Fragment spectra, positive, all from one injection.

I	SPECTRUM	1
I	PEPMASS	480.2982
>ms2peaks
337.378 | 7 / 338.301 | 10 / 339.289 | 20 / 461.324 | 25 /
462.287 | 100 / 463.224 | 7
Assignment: Unknown. Observed at 7.2 min.

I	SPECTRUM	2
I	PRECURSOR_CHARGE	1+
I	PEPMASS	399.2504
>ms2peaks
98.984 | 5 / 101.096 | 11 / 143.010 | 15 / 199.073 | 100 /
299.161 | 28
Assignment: Formula C18H39O7P, ion [M+H]+. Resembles Tri(butoxyethyl)phosphate (CCCCOCCOP(=O)(OCCOCCCC)OCCOCCCC) but not peak for peak; possibly an isomer. (Organic acids and derivatives / Organic phosphoric acids and derivatives). Observed at 7.2 min.
Peaks: 98.984: H4O4P+; 101.096: C6H13O+; 143.010: C2H8O5P+; 199.073: C6H16O5P+; 299.161: C12H28O6P+

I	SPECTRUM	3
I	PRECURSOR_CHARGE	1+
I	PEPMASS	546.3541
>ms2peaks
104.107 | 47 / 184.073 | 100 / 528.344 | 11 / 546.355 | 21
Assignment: [M+H]+ of LPC 20:3, C28H52NO7P (rule-based lipid annotation). The chain is known only by its carbons and double bonds. Observed at 7.3 min.
Peaks: 104.107: C5H14NO+; 184.073: C5H15NO4P+; 528.344: C28H51NO6P+; 546.355: C28H53NO7P+ precursor

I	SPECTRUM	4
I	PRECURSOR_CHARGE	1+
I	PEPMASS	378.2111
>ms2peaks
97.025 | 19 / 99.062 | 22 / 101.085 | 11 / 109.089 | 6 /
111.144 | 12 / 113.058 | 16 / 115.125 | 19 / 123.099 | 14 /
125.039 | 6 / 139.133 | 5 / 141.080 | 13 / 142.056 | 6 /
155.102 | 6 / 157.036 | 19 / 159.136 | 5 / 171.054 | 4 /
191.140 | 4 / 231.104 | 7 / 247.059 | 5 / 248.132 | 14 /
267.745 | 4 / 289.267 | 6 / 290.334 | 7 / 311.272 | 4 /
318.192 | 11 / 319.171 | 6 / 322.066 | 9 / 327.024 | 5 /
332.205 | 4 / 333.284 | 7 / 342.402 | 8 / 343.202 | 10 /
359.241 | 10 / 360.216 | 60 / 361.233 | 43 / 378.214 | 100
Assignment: Unknown. Observed at 7.5 min.

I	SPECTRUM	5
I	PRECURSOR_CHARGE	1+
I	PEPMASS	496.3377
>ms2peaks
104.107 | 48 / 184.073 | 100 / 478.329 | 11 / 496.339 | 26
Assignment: Lipid: LPC 16:0 (C24H50NO7P, [M+H]+). The spectrum gives chain length, not branching or attachment site. Observed at 7.6 min.
Peaks: 104.107: C5H14NO+; 184.073: C5H15NO4P+; 478.329: C24H49NO6P+; 496.339: C24H51NO7P+ precursor

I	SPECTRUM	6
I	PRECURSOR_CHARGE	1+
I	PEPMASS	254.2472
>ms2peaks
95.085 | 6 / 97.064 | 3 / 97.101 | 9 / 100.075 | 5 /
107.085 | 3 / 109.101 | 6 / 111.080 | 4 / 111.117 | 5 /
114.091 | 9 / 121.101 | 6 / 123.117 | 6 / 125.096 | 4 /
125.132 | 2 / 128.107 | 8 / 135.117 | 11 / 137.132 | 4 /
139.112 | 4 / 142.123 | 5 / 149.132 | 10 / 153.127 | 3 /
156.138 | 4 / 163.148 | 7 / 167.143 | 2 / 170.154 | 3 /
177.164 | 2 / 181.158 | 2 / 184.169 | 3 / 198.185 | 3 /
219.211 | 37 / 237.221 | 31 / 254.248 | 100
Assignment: Ion C16H32NO+, likely [M+H]+ of C16H31NO; structure open. Likely class: Fatty Acyls. (p = 0.91). Observed at 7.9 min.
Peaks: 95.085: C7H11+; 97.064: C6H9O+; 97.101: C7H13+; 100.075: C5H10NO+; 107.085: C8H11+; 109.101: C8H13+; 111.080: C7H11O+; 111.117: C8H15+; 114.091: C6H12NO+; 121.101: C9H13+; 123.117: C9H15+; 125.096: C8H13O+; 125.132: C9H17+; 128.107: C7H14NO+; 135.117: C10H15+; 137.132: C10H17+; 139.112: C9H15O+; 142.123: C8H16NO+; 153.127: C10H17O+; 156.138: C9H18NO+; 167.143: C11H19O+; 170.154: C10H20NO+; 177.164: C13H21+; 181.158: C12H21O+; 184.169: C11H22NO+; 198.185: C12H24NO+; 219.211: C16H27+; 237.221: C16H29O+; 254.248: C16H32NO+ precursor

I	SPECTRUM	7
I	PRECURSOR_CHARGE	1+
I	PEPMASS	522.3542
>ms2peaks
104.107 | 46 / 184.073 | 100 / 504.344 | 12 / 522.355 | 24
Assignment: [M+H]+ of LPC 18:1, C26H52NO7P (rule-based lipid annotation). Double-bond position and branching are not determined. Observed at 7.9 min.
Peaks: 104.107: C5H14NO+; 184.073: C5H15NO4P+; 504.344: C26H51NO6P+; 522.355: C26H53NO7P+ precursor

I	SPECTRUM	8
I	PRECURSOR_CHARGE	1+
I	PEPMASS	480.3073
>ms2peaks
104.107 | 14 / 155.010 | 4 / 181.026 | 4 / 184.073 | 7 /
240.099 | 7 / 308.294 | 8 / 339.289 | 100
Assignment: Composition C23H47NO7P+; not identified further. Likely class: Glycerophospholipids. (p = 1.00). Observed at 8.0 min.
Peaks: 104.107: C5H14NO+; 155.010: C3H8O5P+; 181.026: C5H10O5P+; 184.073: C5H15NO4P+; 240.099: C8H19NO5P+; 308.294: C20H38NO+; 339.289: C21H39O3+

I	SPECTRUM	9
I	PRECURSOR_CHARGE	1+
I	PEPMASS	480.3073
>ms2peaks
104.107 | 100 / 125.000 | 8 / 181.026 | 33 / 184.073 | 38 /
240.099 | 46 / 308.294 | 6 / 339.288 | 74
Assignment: Composition C23H47NO7P+; not identified further. Likely class: Glycerophospholipids. (p = 1.00). Observed at 8.2 min.
Peaks: 104.107: C5H14NO+; 125.000: C2H6O4P+; 181.026: C5H10O5P+; 184.073: C5H15NO4P+; 240.099: C8H19NO5P+; 308.294: C20H38NO+; 339.288: C21H39O3+

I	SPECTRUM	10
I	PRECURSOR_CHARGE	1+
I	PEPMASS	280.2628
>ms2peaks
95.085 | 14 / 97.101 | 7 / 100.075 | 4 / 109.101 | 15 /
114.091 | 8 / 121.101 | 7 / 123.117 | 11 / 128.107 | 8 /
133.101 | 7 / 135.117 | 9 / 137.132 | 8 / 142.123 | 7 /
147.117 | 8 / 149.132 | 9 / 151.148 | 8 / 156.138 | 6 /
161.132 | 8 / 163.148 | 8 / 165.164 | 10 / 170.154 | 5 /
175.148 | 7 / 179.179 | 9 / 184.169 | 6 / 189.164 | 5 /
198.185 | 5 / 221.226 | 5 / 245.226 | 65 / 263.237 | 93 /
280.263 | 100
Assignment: Composition C18H34NO+; not identified further. (p = 1.00). Observed at 8.3 min.
Peaks: 95.085: C7H11+; 97.101: C7H13+; 100.075: C5H10NO+; 109.101: C8H13+; 114.091: C6H12NO+; 121.101: C9H13+; 123.117: C9H15+; 128.107: C7H14NO+; 133.101: C10H13+; 135.117: C10H15+; 137.132: C10H17+; 142.123: C8H16NO+; 147.117: C11H15+; 149.132: C11H17+; 151.148: C11H19+; 156.138: C9H18NO+; 163.148: C12H19+; 165.164: C12H21+; 170.154: C10H20NO+; 179.179: C13H23+; 184.169: C11H22NO+; 198.185: C12H24NO+; 221.226: C16H29+; 245.226: C18H29+; 263.237: C18H31O+; 280.263: C18H34NO+ precursor

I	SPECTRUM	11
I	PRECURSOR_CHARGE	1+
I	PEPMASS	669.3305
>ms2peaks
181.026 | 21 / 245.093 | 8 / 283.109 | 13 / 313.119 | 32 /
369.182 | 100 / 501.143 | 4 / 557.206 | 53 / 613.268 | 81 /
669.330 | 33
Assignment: Unassigned. Observed at 8.4 min.

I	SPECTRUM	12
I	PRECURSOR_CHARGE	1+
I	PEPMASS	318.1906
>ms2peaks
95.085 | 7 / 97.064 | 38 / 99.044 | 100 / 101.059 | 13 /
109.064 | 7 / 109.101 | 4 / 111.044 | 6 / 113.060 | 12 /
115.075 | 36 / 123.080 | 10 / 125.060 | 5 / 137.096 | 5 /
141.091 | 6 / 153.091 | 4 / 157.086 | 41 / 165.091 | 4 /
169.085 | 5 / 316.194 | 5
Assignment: Composition C15H28NO6+; not identified further. (p = 0.98). Observed at 8.4 min.
Peaks: 95.085: C7H11+; 97.064: C6H9O+; 99.044: C5H7O2+; 101.059: C5H9O2+; 109.064: C7H9O+; 109.101: C8H13+; 111.044: C6H7O2+; 113.060: C6H9O2+; 115.075: C6H11O2+; 123.080: C8H11O+; 125.060: C7H9O2+; 137.096: C9H13O+; 141.091: C8H13O2+; 153.091: C9H13O2+; 157.086: C8H13O3+; 165.091: C10H13O2+; 169.085: C9H13O3+

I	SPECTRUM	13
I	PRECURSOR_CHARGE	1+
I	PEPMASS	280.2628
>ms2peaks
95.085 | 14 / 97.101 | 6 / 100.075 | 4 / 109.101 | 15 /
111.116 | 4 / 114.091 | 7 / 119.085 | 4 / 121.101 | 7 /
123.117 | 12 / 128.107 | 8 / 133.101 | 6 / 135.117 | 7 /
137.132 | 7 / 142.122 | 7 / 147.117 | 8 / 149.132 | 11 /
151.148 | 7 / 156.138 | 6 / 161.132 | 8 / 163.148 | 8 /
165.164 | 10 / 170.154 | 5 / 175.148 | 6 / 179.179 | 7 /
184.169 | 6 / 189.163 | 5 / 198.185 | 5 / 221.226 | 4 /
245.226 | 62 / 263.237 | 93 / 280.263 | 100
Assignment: Composition C18H34NO+; not identified further. (p = 1.00). Observed at 8.6 min.
Peaks: 95.085: C7H11+; 97.101: C7H13+; 100.075: C5H10NO+; 109.101: C8H13+; 111.116: C8H15+; 114.091: C6H12NO+; 119.085: C9H11+; 121.101: C9H13+; 123.117: C9H15+; 128.107: C7H14NO+; 133.101: C10H13+; 135.117: C10H15+; 137.132: C10H17+; 142.122: C8H16NO+; 147.117: C11H15+; 149.132: C11H17+; 151.148: C11H19+; 156.138: C9H18NO+; 163.148: C12H19+; 165.164: C12H21+; 170.154: C10H20NO+; 179.179: C13H23+; 184.169: C11H22NO+; 198.185: C12H24NO+; 221.226: C16H29+; 245.226: C18H29+; 263.237: C18H31O+; 280.263: C18H34NO+ precursor

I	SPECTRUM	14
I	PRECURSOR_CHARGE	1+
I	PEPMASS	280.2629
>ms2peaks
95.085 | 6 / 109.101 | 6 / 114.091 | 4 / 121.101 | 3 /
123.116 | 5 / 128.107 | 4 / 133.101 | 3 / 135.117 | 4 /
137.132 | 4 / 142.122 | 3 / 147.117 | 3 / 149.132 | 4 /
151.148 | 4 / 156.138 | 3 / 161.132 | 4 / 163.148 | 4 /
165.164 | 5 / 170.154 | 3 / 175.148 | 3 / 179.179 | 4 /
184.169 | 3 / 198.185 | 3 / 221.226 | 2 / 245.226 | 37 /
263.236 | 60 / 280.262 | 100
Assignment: Composition C18H34NO+; not identified further. Likely class: Fatty Acyls. (p = 1.00). Observed at 8.9 min.
Peaks: 95.085: C7H11+; 109.101: C8H13+; 114.091: C6H12NO+; 121.101: C9H13+; 123.116: C9H15+; 128.107: C7H14NO+; 133.101: C10H13+; 135.117: C10H15+; 137.132: C10H17+; 142.122: C8H16NO+; 147.117: C11H15+; 149.132: C11H17+; 151.148: C11H19+; 156.138: C9H18NO+; 163.148: C12H19+; 165.164: C12H21+; 170.154: C10H20NO+; 179.179: C13H23+; 184.169: C11H22NO+; 198.185: C12H24NO+; 221.226: C16H29+; 245.226: C18H29+; 263.236: C18H31O+; 280.262: C18H34NO+ precursor

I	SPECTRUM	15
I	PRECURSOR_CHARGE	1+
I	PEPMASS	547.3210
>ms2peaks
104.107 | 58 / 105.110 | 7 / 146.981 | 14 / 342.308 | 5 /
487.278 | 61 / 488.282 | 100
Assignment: No confident match or formula. Observed at 9.1 min.

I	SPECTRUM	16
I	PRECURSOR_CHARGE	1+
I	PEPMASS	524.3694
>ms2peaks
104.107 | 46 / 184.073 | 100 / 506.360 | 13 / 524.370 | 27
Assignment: lysophosphatidylcholine; LPC 18:0; C26H54NO7P; [M+H]+. Observed at 9.3 min.
Peaks: 104.107: C5H14NO+; 184.073: C5H15NO4P+; 506.360: C26H53NO6P+; 524.370: C26H55NO7P+ precursor

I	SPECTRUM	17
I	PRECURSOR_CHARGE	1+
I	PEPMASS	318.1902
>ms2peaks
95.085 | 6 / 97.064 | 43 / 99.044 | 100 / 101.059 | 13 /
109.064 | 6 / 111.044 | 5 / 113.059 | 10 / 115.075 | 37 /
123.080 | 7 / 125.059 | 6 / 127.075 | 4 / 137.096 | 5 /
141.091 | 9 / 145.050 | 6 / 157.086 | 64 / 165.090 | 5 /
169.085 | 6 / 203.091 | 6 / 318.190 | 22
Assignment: Composition C15H28NO6+; not identified further. (p = 0.99). Observed at 9.4 min.
Peaks: 95.085: C7H11+; 97.064: C6H9O+; 99.044: C5H7O2+; 101.059: C5H9O2+; 109.064: C7H9O+; 111.044: C6H7O2+; 113.059: C6H9O2+; 115.075: C6H11O2+; 123.080: C8H11O+; 125.059: C7H9O2+; 127.075: C7H11O2+; 137.096: C9H13O+; 141.091: C8H13O2+; 145.050: C6H9O4+; 157.086: C8H13O3+; 165.090: C10H13O2+; 169.085: C9H13O3+; 203.091: C9H15O5+; 318.190: C15H28NO6+ precursor

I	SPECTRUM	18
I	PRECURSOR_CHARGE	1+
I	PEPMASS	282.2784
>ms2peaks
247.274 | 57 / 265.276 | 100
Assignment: Composition C18H36NO+; not identified further. (p = 0.95). Observed at 9.5 min.

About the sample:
Organism or sample type: Homo sapiens
Acquired on: LTQ Velos ETD
Clinical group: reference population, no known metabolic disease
Method: LC-MS/MS lipidomics positive mode
Material: blood plasma
Dataset: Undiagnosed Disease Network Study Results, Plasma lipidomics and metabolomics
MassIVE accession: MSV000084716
